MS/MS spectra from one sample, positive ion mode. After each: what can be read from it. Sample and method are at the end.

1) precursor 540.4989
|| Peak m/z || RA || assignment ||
|| 81.070 || 4 || C6H9+ ||
|| 86.056 || 2 ||  ||
|| 95.087 || 2 || C7H11+ ||
|| 97.103 || 5 ||  ||
|| 107.083 || 3 ||  ||
|| 121.103 || 4 ||  ||
|| 123.119 || 3 ||  ||
|| 133.106 || 2 ||  ||
|| 135.114 || 6 ||  ||
|| 203.102 || 2 ||  ||
|| 224.238 || 2 || C15H30N+ ||
|| 250.254 || 15 || C17H32N+ ||
|| 251.256 || 3 ||  ||
|| 254.224 || 2 ||  ||
|| 254.251 || 5 ||  ||
|| 268.265 || 10 || C17H34NO+ ||
|| 269.270 || 3 ||  ||
|| 270.264 || 2 ||  ||
|| 272.257 || 2 || C16H34NO2+ ||
|| 282.281 || 6 || C18H36NO+ ||
|| 283.281 || 3 ||  ||
|| 285.016 || 2 ||  ||
|| 286.277 || 7 || C17H36NO2+ ||
|| 310.268 || 2 ||  ||
|| 415.318 || 2 ||  ||
|| 497.273 || 4 ||  ||
|| 499.274 || 3 ||  ||
|| 504.473 || 7 ||  ||
|| 505.485 || 5 ||  ||
|| 522.490 || 41 || C33H64NO3+ ||
|| 523.493 || 12 ||  ||
|| 524.501 || 6 ||  ||
|| 537.418 || 4 ||  ||
|| 538.306 || 2 ||  ||
|| 538.542 || 3 ||  ||
|| 540.500 || 100 || C33H66NO4+ (precursor) ||
Result: Ion formula C33H66NO4+; adduct and structure open. Estimated probability 0.99. RT 732 s.

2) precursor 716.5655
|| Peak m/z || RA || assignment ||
|| 87.043 || 8 ||  ||
|| 184.073 || 11 || C9H12O4+• ||
|| 203.123 || 7 ||  ||
|| 252.271 || 18 || C17H34N+ ||
|| 253.276 || 4 ||  ||
|| 264.268 || 100 || C18H34N+ ||
|| 265.270 || 26 ||  ||
|| 266.279 || 7 ||  ||
|| 282.275 || 8 ||  ||
|| 307.272 || 5 ||  ||
|| 506.488 || 4 ||  ||
|| 518.492 || 25 || C34H64NO2+ ||
|| 519.498 || 11 ||  ||
|| 520.509 || 7 ||  ||
|| 536.506 || 35 || C34H66NO3+ ||
|| 537.504 || 12 ||  ||
|| 554.509 || 4 ||  ||
|| 555.391 || 4 ||  ||
|| 698.557 || 55 ||  ||
|| 699.555 || 31 ||  ||
|| 700.573 || 5 ||  ||
Result: Tentative: HexCer 34:1;O3 (C40H77NO9, [M+H]+). RT 727 s.

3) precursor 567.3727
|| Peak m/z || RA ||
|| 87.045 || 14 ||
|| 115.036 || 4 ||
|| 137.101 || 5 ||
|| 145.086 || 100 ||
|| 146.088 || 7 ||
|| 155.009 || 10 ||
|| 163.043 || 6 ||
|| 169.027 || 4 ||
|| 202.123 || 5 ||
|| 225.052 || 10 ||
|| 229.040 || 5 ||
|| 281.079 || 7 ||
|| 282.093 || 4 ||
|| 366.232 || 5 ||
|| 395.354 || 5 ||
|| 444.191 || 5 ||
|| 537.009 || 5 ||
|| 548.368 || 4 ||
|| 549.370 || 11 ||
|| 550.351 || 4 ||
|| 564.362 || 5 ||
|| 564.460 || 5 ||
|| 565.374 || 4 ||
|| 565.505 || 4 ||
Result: Unassigned. RT 639 s.

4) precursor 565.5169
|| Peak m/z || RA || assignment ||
|| 81.069 || 11 || C6H9+ ||
|| 83.086 || 9 || C6H11+ ||
|| 95.086 || 4 || C7H11+ ||
|| 97.101 || 8 || C7H13+ ||
|| 109.103 || 12 ||  ||
|| 111.117 || 5 || C8H15+ ||
|| 121.101 || 12 || C9H13+ ||
|| 125.095 || 4 || C8H13O+ ||
|| 133.088 || 4 ||  ||
|| 139.113 || 12 || C9H15O+ ||
|| 143.103 || 9 ||  ||
|| 149.131 || 10 ||  ||
|| 151.147 || 9 ||  ||
|| 153.126 || 6 ||  ||
|| 163.145 || 9 ||  ||
|| 165.165 || 6 || C12H21+ ||
|| 177.164 || 10 || C13H21+ ||
|| 195.179 || 4 ||  ||
|| 199.209 || 6 ||  ||
|| 227.205 || 5 ||  ||
|| 247.244 || 42 || C18H31+ ||
|| 265.252 || 100 || C18H33O+ ||
|| 266.255 || 20 ||  ||
|| 267.260 || 5 ||  ||
|| 283.263 || 89 || C18H35O2+ ||
|| 284.266 || 8 ||  ||
|| 529.492 || 9 ||  ||
|| 530.511 || 9 ||  ||
|| 547.506 || 12 || C36H67O3+ ||
|| 548.507 || 6 ||  ||
|| 563.243 || 7 ||  ||
|| 563.303 || 9 ||  ||
|| 563.374 || 9 ||  ||
Result: Ion formula C36H69O4+; adduct and structure open. Estimated probability 1.00. RT 621 s.

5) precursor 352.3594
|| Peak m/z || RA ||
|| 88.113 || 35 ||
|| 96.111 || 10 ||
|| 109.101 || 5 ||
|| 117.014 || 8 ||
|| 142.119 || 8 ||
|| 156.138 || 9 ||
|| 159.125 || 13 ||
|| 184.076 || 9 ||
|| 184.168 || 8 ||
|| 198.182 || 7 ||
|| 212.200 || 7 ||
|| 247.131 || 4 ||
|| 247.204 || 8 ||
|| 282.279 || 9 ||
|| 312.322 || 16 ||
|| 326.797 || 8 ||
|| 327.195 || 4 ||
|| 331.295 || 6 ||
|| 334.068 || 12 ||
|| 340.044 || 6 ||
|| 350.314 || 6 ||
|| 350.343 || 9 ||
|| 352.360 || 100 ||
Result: Not annotated. RT 673 s.

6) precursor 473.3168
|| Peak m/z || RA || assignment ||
|| 173.034 || 5 ||  ||
|| 174.037 || 5 ||  ||
|| 229.054 || 4 ||  ||
|| 234.253 || 4 ||  ||
|| 249.068 || 31 || C13H14O3P+ ||
|| 250.071 || 12 ||  ||
|| 305.129 || 28 || C17H22O3P+ ||
|| 306.134 || 4 ||  ||
|| 361.193 || 100 || C21H30O3P+ ||
|| 362.197 || 32 ||  ||
|| 417.254 || 34 || C25H38O3P+ ||
|| 418.259 || 18 ||  ||
|| 431.244 || 4 ||  ||
|| 471.291 || 6 ||  ||
|| 471.332 || 22 ||  ||
|| 473.318 || 73 || C29H46O3P+ (precursor) ||
Result: C29H46O3P+; most likely C29H45O3P as [M+H]+. No structure assigned. Class: Benzene and substituted derivatives. Estimated probability 0.90. RT 685 s.
Chance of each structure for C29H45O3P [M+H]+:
CC(C)(C)c1ccc(OP(C)(=O)Oc2ccc(C(C)(C)C)cc2C(C)(C)C)c(C(C)(C)C)c1 (0.25)
bis(2,4-ditert-butylphenyl) methyl phosphite, COP(Oc1ccc(C(C)(C)C)cc1C(C)(C)C)Oc1ccc(C(C)(C)C)cc1C(C)(C)C (0.14)
Cc1cc(C(C)(C)C)c(OP(O)Oc2ccc(C(C)(C)C)cc2C(C)(C)C)c(C(C)(C)C)c1 (0.11)
something else (0.50)

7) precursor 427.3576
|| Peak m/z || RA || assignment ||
|| 81.070 || 4 || C6H9+ ||
|| 83.084 || 8 || C6H11+ ||
|| 90.954 || 3 ||  ||
|| 95.088 || 3 ||  ||
|| 97.101 || 5 || C7H13+ ||
|| 102.103 || 3 ||  ||
|| 109.101 || 49 || C8H13+ ||
|| 121.104 || 3 ||  ||
|| 125.132 || 3 || C9H17+ ||
|| 127.110 || 17 ||  ||
|| 128.117 || 2 ||  ||
|| 132.001 || 2 ||  ||
|| 139.152 || 2 ||  ||
|| 150.136 || 5 ||  ||
|| 153.096 || 2 ||  ||
|| 158.957 || 2 ||  ||
|| 169.102 || 3 || C13H13+ ||
|| 173.129 || 2 ||  ||
|| 184.887 || 2 ||  ||
|| 185.118 || 5 ||  ||
|| 188.154 || 2 ||  ||
|| 215.142 || 2 || C15H19O+ ||
|| 261.163 || 2 ||  ||
|| 285.253 || 3 ||  ||
|| 287.161 || 2 ||  ||
|| 365.299 || 3 ||  ||
|| 367.309 || 2 ||  ||
|| 393.375 || 16 ||  ||
|| 394.375 || 3 ||  ||
|| 409.350 || 6 || C29H45O+ ||
|| 410.348 || 4 ||  ||
|| 411.373 || 10 ||  ||
|| 425.139 || 2 ||  ||
|| 425.376 || 6 ||  ||
|| 425.432 || 2 ||  ||
|| 427.354 || 100 || C29H47O2+ (precursor) ||
Result: Ion formula C29H47O2+; adduct and structure open. Class: Steroids and steroid derivatives. Estimated probability 0.91. RT 682 s.
Chance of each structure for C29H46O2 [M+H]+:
CC(=CCCC(C)C1CCC2C3CC=C4C(C)(C)C(=O)CCC4(C)C3CCC12C)CO (0.11)
CC(C)C(=O)CCC(C)C1CC=C2C3=C(CCC21C)C1(C)CCC(O)C(C)(C)C1CC3 (0.09)
CC(=O)OC1=CCC2(C)C(=C1)CCC1C2CCC2(C)C(C(C)CCCC(C)C)CCC12 (0.03)
something else (0.77)

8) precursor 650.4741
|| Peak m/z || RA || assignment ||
|| 95.088 || 5 ||  ||
|| 211.210 || 4 ||  ||
|| 256.954 || 4 ||  ||
|| 268.261 || 6 ||  ||
|| 509.402 || 9 ||  ||
|| 509.457 || 100 || C32H61O4+ ||
|| 510.460 || 34 ||  ||
|| 647.439 || 11 ||  ||
|| 648.433 || 5 ||  ||
|| 650.472 || 27 || C34H69NO8P+ (precursor) ||
Result: PE 29:0, C34H68NO8P, [M+H]+; phosphatidylethanolamine by its class-specific fragments. Sum composition; the individual chains are not resolved. RT 727 s.

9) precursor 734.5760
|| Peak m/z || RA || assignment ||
|| 117.090 || 4 || C6H13O2+ ||
|| 264.267 || 7 || C18H34N+ ||
|| 282.279 || 18 || C18H36NO+ ||
|| 283.285 || 5 ||  ||
|| 300.289 || 6 || C18H38NO2+ ||
|| 536.498 || 4 ||  ||
|| 554.514 || 23 || C34H68NO4+ ||
|| 555.515 || 10 ||  ||
|| 572.525 || 100 || C34H70NO5+ ||
|| 573.528 || 34 ||  ||
|| 574.533 || 8 ||  ||
|| 734.570 || 5 || C40H80NO10+ (precursor) ||
Result: C40H80NO10+; most likely C40H79NO10 as [M+H]+. No structure assigned. Estimated probability 0.99. RT 694 s.

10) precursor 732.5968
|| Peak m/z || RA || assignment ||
|| 87.047 || 4 ||  ||
|| 233.176 || 6 || C12H25O4+ ||
|| 266.286 || 5 || C18H36N+ ||
|| 268.264 || 5 || C17H34NO+ ||
|| 280.305 || 8 ||  ||
|| 284.295 || 15 || C18H38NO+ ||
|| 298.312 || 15 || C19H40NO+ ||
|| 534.526 || 18 || C35H68NO2+ ||
|| 535.539 || 5 ||  ||
|| 552.532 || 45 || C35H70NO3+ ||
|| 553.540 || 21 ||  ||
|| 570.546 || 100 || C35H72NO4+ ||
|| 571.550 || 30 ||  ||
|| 572.551 || 4 ||  ||
|| 732.588 || 9 ||  ||
Result: C41H82NO9+; most likely C41H81NO9 as [M+H]+. No structure assigned. Estimated probability 0.95. RT 731 s.

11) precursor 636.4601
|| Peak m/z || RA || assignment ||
|| 85.104 || 4 ||  ||
|| 211.202 || 12 ||  ||
|| 254.251 || 8 ||  ||
|| 408.257 || 5 ||  ||
|| 495.373 || 7 ||  ||
|| 495.440 || 100 || C31H59O4+ ||
|| 496.443 || 48 ||  ||
|| 633.470 || 18 ||  ||
|| 634.388 || 5 ||  ||
|| 634.490 || 10 ||  ||
|| 636.461 || 27 || C33H67NO8P+ (precursor) ||
Result: PE 28:0, C33H66NO8P, [M+H]+; phosphatidylethanolamine by its class-specific fragments. Only the total of carbons and double bonds is known. RT 707 s.

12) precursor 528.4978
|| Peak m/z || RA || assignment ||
|| 83.085 || 2 || C6H11+ ||
|| 156.099 || 1 ||  ||
|| 212.234 || 2 ||  ||
|| 226.252 || 2 || C15H32N+ ||
|| 238.255 || 3 || C16H32N+ ||
|| 239.256 || 2 ||  ||
|| 240.236 || 3 ||  ||
|| 240.271 || 2 ||  ||
|| 242.250 || 2 || C15H32NO+ ||
|| 252.265 || 2 ||  ||
|| 254.240 || 1 ||  ||
|| 256.263 || 6 || C16H34NO+ ||
|| 257.073 || 1 ||  ||
|| 258.243 || 2 || C15H32NO2+ ||
|| 266.277 || 1 ||  ||
|| 269.248 || 1 || C17H33O2+ ||
|| 270.282 || 8 || C17H36NO+ ||
|| 271.277 || 2 ||  ||
|| 284.296 || 1 || C18H38NO+ ||
|| 288.288 || 2 || C17H38NO2+ ||
|| 294.289 || 1 ||  ||
|| 303.308 || 1 ||  ||
|| 474.469 || 2 || C32H60NO+ ||
|| 492.479 || 5 || C32H62NO2+ ||
|| 493.479 || 5 ||  ||
|| 510.487 || 31 || C32H64NO3+ ||
|| 511.496 || 11 ||  ||
|| 526.434 || 2 ||  ||
|| 528.497 || 100 || C32H66NO4+ (precursor) ||
Result: C32H66NO4+; most likely C32H65NO4 as [M+H]+. No structure assigned. Estimated probability 0.94. RT 726 s.

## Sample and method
Organism or sample type: Mus musculus
Mass spectrometer: maXis
Treatment: saline, Streptococcus
Material: cecum
Project: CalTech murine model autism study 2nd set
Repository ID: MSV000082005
